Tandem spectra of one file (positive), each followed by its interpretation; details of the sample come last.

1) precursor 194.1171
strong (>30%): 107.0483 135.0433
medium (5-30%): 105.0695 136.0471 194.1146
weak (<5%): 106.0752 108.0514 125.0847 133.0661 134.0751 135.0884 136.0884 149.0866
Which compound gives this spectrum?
Ion formula C11H16NO2+; adduct and structure open. (p = 1.00). Eluted at 13.1 min.
Ranked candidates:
(4-carboxyphenyl)methyl-trimethylazanium, C[N+](C)(C)Cc1ccc(C(=O)O)cc1 as [M]+ 0.14
2-phenyl-2-(trimethylazaniumyl)acetate, C[N+](C)(C)C(C(=O)[O-])c1ccccc1 as [M+H]+ 0.03
C[N+](C)(C)CC(=O)c1ccc(O)cc1 as [M]+ (in silico) 0.03
something else 0.80
Assigned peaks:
105.0695 = C8H9+ (loss of C3H7NO2)
107.0483 = C7H7O+ (loss of C4H9NO)
135.0433 = C8H7O2+ (loss of C3H9N)

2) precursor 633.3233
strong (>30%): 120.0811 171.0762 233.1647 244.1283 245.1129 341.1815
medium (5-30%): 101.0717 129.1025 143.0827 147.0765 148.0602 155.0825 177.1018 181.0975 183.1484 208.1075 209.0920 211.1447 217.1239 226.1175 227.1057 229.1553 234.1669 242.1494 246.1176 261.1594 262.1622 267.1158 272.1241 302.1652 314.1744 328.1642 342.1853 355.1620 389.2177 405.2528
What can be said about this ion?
C30H45N6O9+; most likely C30H44N6O9 as [M+H]+. No structure assigned. Class: Polypeptides. (p = 0.92). Eluted at 4.2 min.
Ranked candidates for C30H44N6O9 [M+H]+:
CC(C)CC(NC(=O)C(N)Cc1ccccc1)C(=O)NC(CCC(N)=O)C(=O)N1CCCC1C(=O)NC(CCC(=O)O)C(=O)O (in silico) 0.10
CCC(C)C(NC(=O)C(N)Cc1ccccc1)C(=O)NC(CCC(N)=O)C(=O)N1CCCC1C(=O)NC(CCC(=O)O)C(=O)O (in silico) 0.03
something else 0.87
Assigned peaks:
101.0717 = C4H9N2O+
120.0811 = C8H10N+
129.1025 = C6H13N2O+
147.0765 = C5H11N2O3+
148.0602 = C5H10NO4+
171.0762 = C7H11N2O3+
177.1018 = C10H13N2O+
181.0975 = C9H13N2O2+
183.1484 = C10H19N2O+
208.1075 = C10H14N3O2+
209.0920 = C10H13N2O3+
211.1447 = C11H19N2O2+
227.1057 = C15H15O2+
229.1553 = C11H21N2O3+
233.1647 = C14H21N2O+
242.1494 = C11H20N3O3+
244.1283 = C10H18N3O4+
245.1129 = C10H17N2O5+
261.1594 = C15H21N2O2+
267.1158 = C21H15+
272.1241 = C11H18N3O5+
302.1652 = C20H20N3+
314.1744 = C19H24NO3+
355.1620 = C15H23N4O6+
405.2528 = C26H33N2O2+

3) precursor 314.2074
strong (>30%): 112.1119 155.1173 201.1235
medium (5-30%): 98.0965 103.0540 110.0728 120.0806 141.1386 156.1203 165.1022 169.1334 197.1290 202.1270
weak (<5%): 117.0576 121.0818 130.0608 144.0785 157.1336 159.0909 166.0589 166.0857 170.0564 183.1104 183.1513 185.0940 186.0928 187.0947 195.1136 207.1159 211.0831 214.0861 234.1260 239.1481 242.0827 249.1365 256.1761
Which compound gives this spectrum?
Ion formula C15H28N3O4+; adduct and structure open. Class: Carboxylic acids and derivatives. (p = 0.99). Eluted at 4.5 min.
Assigned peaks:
98.0965 = C6H12N+
103.0540 = C8H7+
112.1119 = C7H14N+
120.0806 = C8H10N+ (loss of C7H18N2O4)
130.0608 = C4H8N3O2+ (loss of C11H20O2)
141.1386 = C8H17N2+ (loss of C7H11NO4)
155.1173 = C8H15N2O+ (loss of C7H13NO3)
165.1022 = C9H13N2O+ (loss of C6H15NO3)
169.1334 = C9H17N2O+ (loss of C6H11NO3)
197.1290 = C10H17N2O2+ (loss of C5H11NO2)
201.1235 = C9H17N2O3+ (loss of C6H11NO)

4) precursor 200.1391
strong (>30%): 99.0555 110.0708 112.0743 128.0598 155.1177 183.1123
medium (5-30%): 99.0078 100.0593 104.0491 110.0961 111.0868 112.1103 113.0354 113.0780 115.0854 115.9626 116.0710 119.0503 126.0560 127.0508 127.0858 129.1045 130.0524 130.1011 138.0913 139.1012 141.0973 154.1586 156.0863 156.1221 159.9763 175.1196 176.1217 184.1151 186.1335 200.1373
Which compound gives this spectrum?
Ion formula C9H18N3O2+; adduct and structure open. (p = 0.98). Eluted at 1.0 min.
Ranked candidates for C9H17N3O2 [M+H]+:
3-(4-aminobutyl)-6-methylpiperazine-2,5-dione, CC1NC(=O)C(CCCCN)NC1=O 0.39
something else 0.61
Assigned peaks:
99.0555 = C4H7N2O+ (loss of C5H11NO)
104.0491 = C7H6N+ (loss of C2H12N2O2)
110.0708 = C5H8N3+ (loss of C4H10O2)
110.0961 = C7H12N+ (loss of C2H6N2O2)
113.0354 = C4H5N2O2+ (loss of C5H13N)
116.0710 = C5H10NO2+ (loss of C4H8N2)
127.0508 = C5H7N2O2+ (loss of C4H11N)
127.0858 = C6H11N2O+ (loss of C3H7NO)
138.0913 = C8H12NO+ (loss of CH6N2O)
155.1177 = C8H15N2O+ (loss of CH3NO)
183.1123 = C9H15N2O2+ (loss of NH3)
200.1373 = precursor

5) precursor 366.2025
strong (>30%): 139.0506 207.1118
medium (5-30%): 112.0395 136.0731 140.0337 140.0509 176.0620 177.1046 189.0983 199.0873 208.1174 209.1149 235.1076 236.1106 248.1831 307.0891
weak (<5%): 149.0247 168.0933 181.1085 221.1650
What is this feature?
C18H28N3O5+; most likely C18H27N3O5 as [M+H]+. No structure assigned. Class: Carboxylic acids and derivatives. (p = 0.92). Eluted at 7.7 min.
Assigned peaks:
112.0395 = C5H6NO2+
139.0506 = C6H7N2O2+
140.0337 = C6H6NO3+
199.0873 = C12H11N2O+ (loss of C6H17NO4)
207.1118 = C11H15N2O2+ (loss of C7H13NO3)
221.1650 = C13H21N2O+ (loss of C5H7NO4)
235.1076 = C12H15N2O3+ (loss of C6H13NO2)

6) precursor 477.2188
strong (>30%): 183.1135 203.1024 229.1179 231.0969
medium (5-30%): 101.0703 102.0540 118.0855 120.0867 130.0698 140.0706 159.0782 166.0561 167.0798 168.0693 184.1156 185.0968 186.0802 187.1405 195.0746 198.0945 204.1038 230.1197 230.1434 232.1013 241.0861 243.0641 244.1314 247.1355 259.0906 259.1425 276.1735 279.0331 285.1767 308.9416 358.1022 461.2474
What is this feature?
C19H33N4O10+; most likely C19H32N4O10 as [M+H]+. No structure assigned. (p = 0.95). Eluted at 2.7 min.
Ranked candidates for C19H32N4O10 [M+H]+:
CC(C)C(NC(=O)C(CCC(=O)O)NC(=O)C(CCC(=O)O)NC(=O)C(N)C(C)O)C(=O)O (in silico) 0.14
something else 0.86
Assigned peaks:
101.0703 = C4H9N2O+
118.0855 = C5H12NO2+
140.0706 = C7H10NO2+
183.1135 = C9H15N2O2+
185.0968 = C13H13O+
203.1024 = C8H15N2O4+
229.1179 = C10H17N2O4+
231.0969 = C9H15N2O5+
241.0861 = C15H13O3+
276.1735 = C17H24O3+•
285.1767 = C9H25N4O6+ (loss of C10H8O4)

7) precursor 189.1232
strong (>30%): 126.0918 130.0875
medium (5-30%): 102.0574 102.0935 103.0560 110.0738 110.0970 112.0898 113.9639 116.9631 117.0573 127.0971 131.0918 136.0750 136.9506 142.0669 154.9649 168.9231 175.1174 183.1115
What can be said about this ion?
C8H17N2O3+; most likely C8H16N2O3 as [M+H]+. No structure assigned. (p = 0.91). Eluted at 1.2 min.
Ranked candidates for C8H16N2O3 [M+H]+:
N-alpha-acetyllysine, CC(=O)NC(CCCCN)C(=O)O 0.19
something else 0.81
Assigned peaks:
110.0970 = C7H12N+ (loss of CH5NO3)
126.0918 = C7H12NO+ (loss of CH5NO2)
136.0750 = C8H10NO+ (loss of 2 H2O + NH3)

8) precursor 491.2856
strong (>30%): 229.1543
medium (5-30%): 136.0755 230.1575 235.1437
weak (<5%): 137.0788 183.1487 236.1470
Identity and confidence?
Ion formula C25H39N4O6+; adduct and structure open. Class: Carboxylic acids and derivatives. (p = 0.99). Eluted at 4.4 min.
Assigned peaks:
136.0755 = C8H10NO+
229.1543 = C11H21N2O3+
235.1437 = C13H19N2O2+

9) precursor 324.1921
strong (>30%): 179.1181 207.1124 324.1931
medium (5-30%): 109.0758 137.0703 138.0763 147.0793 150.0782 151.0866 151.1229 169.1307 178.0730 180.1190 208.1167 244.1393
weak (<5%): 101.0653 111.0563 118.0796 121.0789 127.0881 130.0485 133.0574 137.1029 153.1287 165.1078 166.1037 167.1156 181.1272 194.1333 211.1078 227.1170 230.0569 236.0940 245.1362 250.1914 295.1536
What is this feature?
C16H26N3O4+; most likely C16H25N3O4 as [M+H]+. No structure assigned. (p = 0.95). Eluted at 6.9 min.
Assigned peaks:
109.0758 = C6H9N2+
137.0703 = C7H9N2O+ (loss of C9H17NO3)
151.0866 = C8H11N2O+ (loss of C8H15NO3)
151.1229 = C9H15N2+ (loss of C7H11NO4)
178.0730 = C9H10N2O2+•
179.1181 = C10H15N2O+ (loss of C6H11NO3)
207.1124 = C11H15N2O2+ (loss of C5H11NO2)
324.1931 = precursor

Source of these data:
Sample origin: Cutibacterium acnes
MS platform: maXis
Preparation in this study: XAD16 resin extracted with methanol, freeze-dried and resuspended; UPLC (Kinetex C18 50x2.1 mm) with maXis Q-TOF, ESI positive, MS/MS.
Sample metadata: medium: BHI with XAD16; treatment: monoculture; material: culture XAD16 extract; setting: anaerobic; method: C18 reversed phase, maXis Q-TOF, ESI positive; strain: KPA171202; extract: methanol-water (4:1)
Data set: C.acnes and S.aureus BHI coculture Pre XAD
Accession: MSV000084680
